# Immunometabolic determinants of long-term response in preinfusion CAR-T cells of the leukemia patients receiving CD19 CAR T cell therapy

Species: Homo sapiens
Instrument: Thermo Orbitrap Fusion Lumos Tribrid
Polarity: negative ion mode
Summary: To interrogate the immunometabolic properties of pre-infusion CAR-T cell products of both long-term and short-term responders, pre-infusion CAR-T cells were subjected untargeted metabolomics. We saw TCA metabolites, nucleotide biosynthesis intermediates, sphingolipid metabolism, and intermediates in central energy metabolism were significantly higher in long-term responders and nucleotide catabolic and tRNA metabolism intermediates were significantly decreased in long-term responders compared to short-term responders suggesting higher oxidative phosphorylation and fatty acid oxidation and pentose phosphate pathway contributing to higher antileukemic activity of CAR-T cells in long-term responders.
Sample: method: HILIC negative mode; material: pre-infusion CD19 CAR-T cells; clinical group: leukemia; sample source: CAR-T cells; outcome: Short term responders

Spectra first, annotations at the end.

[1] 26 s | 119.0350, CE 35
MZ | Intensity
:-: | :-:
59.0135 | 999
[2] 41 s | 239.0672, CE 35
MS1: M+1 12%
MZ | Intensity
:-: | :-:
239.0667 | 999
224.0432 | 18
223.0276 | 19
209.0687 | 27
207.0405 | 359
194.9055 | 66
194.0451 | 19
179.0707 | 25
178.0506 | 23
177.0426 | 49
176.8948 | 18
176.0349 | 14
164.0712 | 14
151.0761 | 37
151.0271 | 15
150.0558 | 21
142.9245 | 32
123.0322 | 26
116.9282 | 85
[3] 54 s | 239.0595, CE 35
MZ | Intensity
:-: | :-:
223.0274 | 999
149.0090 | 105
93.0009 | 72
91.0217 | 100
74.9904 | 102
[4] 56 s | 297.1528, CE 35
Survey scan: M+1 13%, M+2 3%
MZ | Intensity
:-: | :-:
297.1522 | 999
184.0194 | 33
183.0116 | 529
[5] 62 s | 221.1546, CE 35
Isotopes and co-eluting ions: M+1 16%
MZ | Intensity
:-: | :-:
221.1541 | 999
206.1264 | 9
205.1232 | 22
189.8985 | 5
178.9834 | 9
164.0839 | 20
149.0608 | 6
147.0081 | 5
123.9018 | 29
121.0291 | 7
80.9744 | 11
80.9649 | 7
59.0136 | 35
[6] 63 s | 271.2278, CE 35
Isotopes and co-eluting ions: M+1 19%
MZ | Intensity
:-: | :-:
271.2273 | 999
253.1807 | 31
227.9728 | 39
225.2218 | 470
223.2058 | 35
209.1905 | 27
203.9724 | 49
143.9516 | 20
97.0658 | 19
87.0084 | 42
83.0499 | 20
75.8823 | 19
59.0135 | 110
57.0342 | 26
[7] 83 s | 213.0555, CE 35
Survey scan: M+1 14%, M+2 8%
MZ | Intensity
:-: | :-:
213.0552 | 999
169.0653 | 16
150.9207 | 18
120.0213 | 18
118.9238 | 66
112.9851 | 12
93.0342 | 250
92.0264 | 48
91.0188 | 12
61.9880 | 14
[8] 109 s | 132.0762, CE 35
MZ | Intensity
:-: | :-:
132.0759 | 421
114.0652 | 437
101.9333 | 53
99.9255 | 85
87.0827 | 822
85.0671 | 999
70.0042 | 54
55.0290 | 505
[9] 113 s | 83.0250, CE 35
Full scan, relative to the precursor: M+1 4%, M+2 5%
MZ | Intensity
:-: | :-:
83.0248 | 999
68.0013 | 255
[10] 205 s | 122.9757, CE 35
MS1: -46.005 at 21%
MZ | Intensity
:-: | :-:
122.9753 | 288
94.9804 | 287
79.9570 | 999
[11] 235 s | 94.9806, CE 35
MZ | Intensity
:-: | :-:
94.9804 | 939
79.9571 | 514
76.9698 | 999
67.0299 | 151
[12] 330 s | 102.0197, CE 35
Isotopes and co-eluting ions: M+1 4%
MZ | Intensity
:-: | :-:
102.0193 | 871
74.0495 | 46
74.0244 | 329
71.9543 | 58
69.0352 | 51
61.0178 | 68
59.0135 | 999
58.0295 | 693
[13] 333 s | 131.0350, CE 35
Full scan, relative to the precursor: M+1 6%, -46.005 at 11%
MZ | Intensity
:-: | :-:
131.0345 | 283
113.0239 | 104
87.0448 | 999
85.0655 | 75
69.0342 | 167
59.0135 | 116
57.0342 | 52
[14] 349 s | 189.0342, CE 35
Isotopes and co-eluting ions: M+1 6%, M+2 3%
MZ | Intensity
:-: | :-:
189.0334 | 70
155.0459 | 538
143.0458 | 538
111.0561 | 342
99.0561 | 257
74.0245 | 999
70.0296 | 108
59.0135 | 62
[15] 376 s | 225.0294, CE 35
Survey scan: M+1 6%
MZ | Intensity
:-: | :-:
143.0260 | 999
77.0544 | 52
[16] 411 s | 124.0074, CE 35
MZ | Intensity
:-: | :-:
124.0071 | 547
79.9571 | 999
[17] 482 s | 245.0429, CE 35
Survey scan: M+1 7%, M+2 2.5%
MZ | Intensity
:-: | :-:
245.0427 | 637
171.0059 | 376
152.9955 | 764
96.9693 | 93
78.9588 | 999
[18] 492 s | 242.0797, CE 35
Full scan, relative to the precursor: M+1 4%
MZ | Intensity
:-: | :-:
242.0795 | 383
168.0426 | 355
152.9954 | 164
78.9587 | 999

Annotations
1 (119.0350): Ion formula C4H7O4-; adduct and structure open.
Peak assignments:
m/z 59.0135 C2H3O2-
2 (239.0672): Likely formula C10H12N2O5 ([M-H]-, ion C10H11N2O5-). Confidence 1.00.
Peak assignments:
m/z 150.0558 C8H8NO2-
m/z 151.0761 C9H11O2-
m/z 164.0712 C9H10NO2-
m/z 176.0349 C9H6NO3-
m/z 177.0426 C9H7NO3-•
m/z 178.0506 C9H8NO3-
m/z 194.0451 C9H8NO4-
m/z 207.0405 C9H7N2O4-
m/z 239.0667 precursor
Candidates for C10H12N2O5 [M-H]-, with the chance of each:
0.49 Dinoterb, CC(C)(C)c1cc([N+](=O)[O-])cc([N+](=O)[O-])c1O
0.12 4-tert-butyl-2,6-dinitrophenol, CC(C)(C)c1cc([N+](=O)[O-])c(O)c([N+](=O)[O-])c1
0.06 Dinoseb, CCC(C)c1cc([N+](=O)[O-])cc([N+](=O)[O-])c1O
0.33 other
3 (239.0595): Level 4: C8H16O6S | [M-H]-.
Peak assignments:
m/z 74.9904 C2H3OS-
m/z 91.0217 C3H7OS-
m/z 93.0009 C2H5O2S-
m/z 149.0090 C4H5O6-
m/z 223.0274 C7H11O6S-
4 (297.1528): Likely formula C16H26O3S ([M-H]-, ion C16H25O3S-). Likely class: Benzene and substituted derivatives. Confidence 1.00.
Peak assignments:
m/z 183.0116 C8H7O3S-
m/z 297.1522 precursor
Candidates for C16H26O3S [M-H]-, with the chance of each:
0.09 4-decan-3-ylbenzenesulfonic acid, CCCCCCCC(CC)c1ccc(S(=O)(=O)O)cc1
0.07 4-decan-2-ylbenzenesulfonic acid, CCCCCCCCC(C)c1ccc(S(=O)(=O)O)cc1
0.05 4-decylbenzenesulfonic acid, CCCCCCCCCCc1ccc(S(=O)(=O)O)cc1
0.04 4-decan-5-ylbenzenesulfonic acid, CCCCCC(CCCC)c1ccc(S(=O)(=O)O)cc1
0.04 C10-LAS, CCCCCCC(CCC)c1ccc(S(=O)(=O)O)cc1
0.71 other
5 (221.1546): Likely formula C14H22O2 ([M-H]-, ion C14H21O2-).
Peak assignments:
m/z 59.0136 C2H3O2-
m/z 121.0291 C7H5O2-
m/z 149.0608 C9H9O2-
m/z 164.0839 C10H12O2-•
m/z 205.1232 C13H17O2-
m/z 221.1541 precursor
Candidates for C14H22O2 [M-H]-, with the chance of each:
0.44 2,5-Di-tert-butylhydroquinone, CC(C)(C)c1cc(O)c(C(C)(C)C)cc1O
0.22 2,6-Di-tert-butylhydroquinone, CC(C)(C)c1cc(O)cc(C(C)(C)C)c1O
0.03 3,5-ditert-butylbenzene-1,2-diol, CC(C)(C)c1cc(O)c(O)c(C(C)(C)C)c1
0.31 other
6 (271.2278): Ion formula C16H31O3-; adduct and structure open.
Peak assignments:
m/z 57.0342 C3H5O-
m/z 59.0135 C2H3O2-
m/z 83.0499 C5H7O-
m/z 87.0084 C3H3O3-
m/z 97.0658 C6H9O-
m/z 209.1905 C14H25O-
m/z 223.2058 C15H27O-
m/z 225.2218 C15H29O-
m/z 271.2273 precursor
7 (213.0555): Likely formula C13H10O3 ([M-H]-, ion C13H9O3-).
Peak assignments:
m/z 92.0264 C6H4O-•
m/z 93.0342 C6H5O-
m/z 169.0653 C12H9O-
m/z 213.0552 precursor
Candidates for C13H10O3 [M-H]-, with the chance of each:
0.08 4,4'-Dihydroxybenzophenone, O=C(c1ccc(O)cc1)c1ccc(O)cc1
0.05 Diphenyl carbonate, O=C(Oc1ccccc1)Oc1ccccc1
0.87 other
8 (132.0762): Not annotated.
9 (83.0250): Likely formula C3H4N2O ([M-H]-, ion C3H3N2O-). Confidence 0.96.
Peak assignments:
m/z 68.0013 C2N2O-•
m/z 83.0248 precursor
Candidates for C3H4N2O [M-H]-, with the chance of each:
0.28 1,3-Dihydroimidazol-2-one, O=c1[nH]cc[nH]1
0.72 other
10 (122.9757): Ion formula C2H3O4S-; adduct and structure open. Likely class: Organic sulfonic acids and derivatives. Confidence 1.00.
Peak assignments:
m/z 94.9804 CH3O3S-
m/z 122.9753 precursor
11 (94.9806): Ion formula CH3O3S-; adduct and structure open. Possibly formed in the source. Confidence 0.95.
Peak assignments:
m/z 76.9698 CHO2S-
m/z 94.9804 precursor
12 (102.0197): Likely formula C3H5NO3 ([M-H]-, ion C3H4NO3-).
Peak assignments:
m/z 58.0295 C2H4NO-
m/z 59.0135 C2H3O2-
m/z 74.0244 C2H4NO2-
m/z 102.0193 precursor
Candidates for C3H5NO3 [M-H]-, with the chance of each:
0.15 N-formyl-N-hydroxyacetamide, CC(=O)N(O)C=O
0.09 N-formylglycine, O=CNCC(=O)O
0.03 3-hydroxy-2-oxopropanamide, NC(=O)C(=O)CO (in silico)
0.73 other
13 (131.0350): C5H8O4, seen as [M-H]-. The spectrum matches Glutaric acid, O=C(O)CCCC(=O)O (MSI level 2).
Peak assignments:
m/z 59.0135 C2H3O2- acetate or sugar cross-ring ion
m/z 69.0342 C4H5O-
m/z 87.0448 C4H7O2-
m/z 113.0239 C5H5O3-
m/z 131.0345 precursor
14 (189.0342): Likely formula C6H10N2O3S ([M-H]-, ion C6H9N2O3S-). Likely class: Carboxylic acids and derivatives. Confidence 0.99.
Peak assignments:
m/z 59.0135 C2H3O2-
m/z 70.0296 C3H4NO-
m/z 74.0245 C2H4NO2-
m/z 99.0561 C4H7N2O-
m/z 111.0561 C5H7N2O-
m/z 143.0458 C5H7N2O3-
m/z 155.0459 C6H7N2O3-
m/z 189.0334 precursor
Candidates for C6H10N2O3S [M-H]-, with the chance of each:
0.23 2-[[(4R)-1,3-thiazolidine-4-carbonyl]amino]acetic acid, O=C(O)CNC(=O)C1CSCN1 (in silico)
0.77 other
15 (225.0294): Best formula C9H10ClF3O as [M-H]-; not identified further.
Peak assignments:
m/z 143.0260 C7H8ClO-
16 (124.0074): Best structure, with high confidence: Taurine, NCCS(=O)(=O)O (C2H7NO3S, [M-H]-). Confidence 0.95.
Candidates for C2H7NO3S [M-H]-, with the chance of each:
0.95 Taurine, NCCS(=O)(=O)O
0.05 other
17 (245.0429): Ion formula C6H14O8P-; adduct and structure open. Confidence 1.00.
Peak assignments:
m/z 78.9588 O3P-
m/z 96.9693 H2O4P-
m/z 152.9955 C3H6O5P-
m/z 171.0059 C3H8O6P-
m/z 245.0427 precursor
18 (242.0797): Ion formula C7H17NO6P-; adduct and structure open. Confidence 1.00.
Peak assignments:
m/z 78.9587 O3P-
m/z 152.9954 C3H6O5P-
m/z 168.0426 C4H11NO4P-
m/z 242.0795 precursor
